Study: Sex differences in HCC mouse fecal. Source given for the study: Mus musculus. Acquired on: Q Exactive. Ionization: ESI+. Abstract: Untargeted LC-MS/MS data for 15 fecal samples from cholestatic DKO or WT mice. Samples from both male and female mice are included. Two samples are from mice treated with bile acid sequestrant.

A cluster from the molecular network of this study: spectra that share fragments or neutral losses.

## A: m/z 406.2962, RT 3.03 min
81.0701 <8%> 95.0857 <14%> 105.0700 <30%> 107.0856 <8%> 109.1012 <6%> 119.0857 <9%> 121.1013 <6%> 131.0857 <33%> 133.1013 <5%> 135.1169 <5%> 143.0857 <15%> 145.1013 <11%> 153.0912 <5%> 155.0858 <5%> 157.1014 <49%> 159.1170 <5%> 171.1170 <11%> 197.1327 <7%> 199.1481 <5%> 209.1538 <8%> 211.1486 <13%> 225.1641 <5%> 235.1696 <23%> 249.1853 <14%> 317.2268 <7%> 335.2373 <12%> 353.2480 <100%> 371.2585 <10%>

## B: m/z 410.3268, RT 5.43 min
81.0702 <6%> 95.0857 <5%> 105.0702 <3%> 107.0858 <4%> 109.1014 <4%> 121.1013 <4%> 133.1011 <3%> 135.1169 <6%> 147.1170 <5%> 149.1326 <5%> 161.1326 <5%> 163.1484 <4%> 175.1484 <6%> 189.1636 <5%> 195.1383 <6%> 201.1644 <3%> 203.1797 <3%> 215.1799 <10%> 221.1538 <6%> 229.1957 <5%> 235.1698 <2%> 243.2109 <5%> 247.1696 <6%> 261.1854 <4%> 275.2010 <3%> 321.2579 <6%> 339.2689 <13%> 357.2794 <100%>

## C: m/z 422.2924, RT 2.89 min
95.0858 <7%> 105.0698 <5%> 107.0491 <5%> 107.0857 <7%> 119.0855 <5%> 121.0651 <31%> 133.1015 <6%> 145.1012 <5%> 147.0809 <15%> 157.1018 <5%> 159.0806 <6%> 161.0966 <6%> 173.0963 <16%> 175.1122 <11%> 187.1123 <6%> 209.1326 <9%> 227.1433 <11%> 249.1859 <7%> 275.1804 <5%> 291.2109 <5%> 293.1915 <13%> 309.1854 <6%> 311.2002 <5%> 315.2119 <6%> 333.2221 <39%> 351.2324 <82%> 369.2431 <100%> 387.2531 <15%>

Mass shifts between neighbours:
B vs A: delta m/z 4.0306, +H4
C vs A: delta m/z 15.9961, +O

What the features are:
B: Peaks explained: 357.2794 C24H37O2+, 339.2689 C24H35O+, 321.2579 C24H33+, 215.1799 C16H23+, 175.1484 C13H19+, 135.1169 C10H15+. ChenoDeoxyCholic acid, CC(CCC(=O)O)C1CCC2C3C(O)CC4CC(O)CCC4(C)C3CCC12C or a close isomer (C24H40O4, [M+NH4]+). Class: Steroids and steroid derivatives. Estimated probability 0.92.
A: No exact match. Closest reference: 3-Dehydrocholic acid, CC(CCC(=O)O)C1CCC2C3C(O)CC4CC(=O)CCC4(C)C3CC(O)C12C ([M+NH4]+ 424.3057), shifted by -18.0106 (-H2O). Ion formula C24H40NO4+. The formula is firmer than the structure.
C: Ion C24H40NO5+, likely [M+NH4]+ of C24H36O5; structure open. Class: Steroids and steroid derivatives. Estimated probability 0.95.
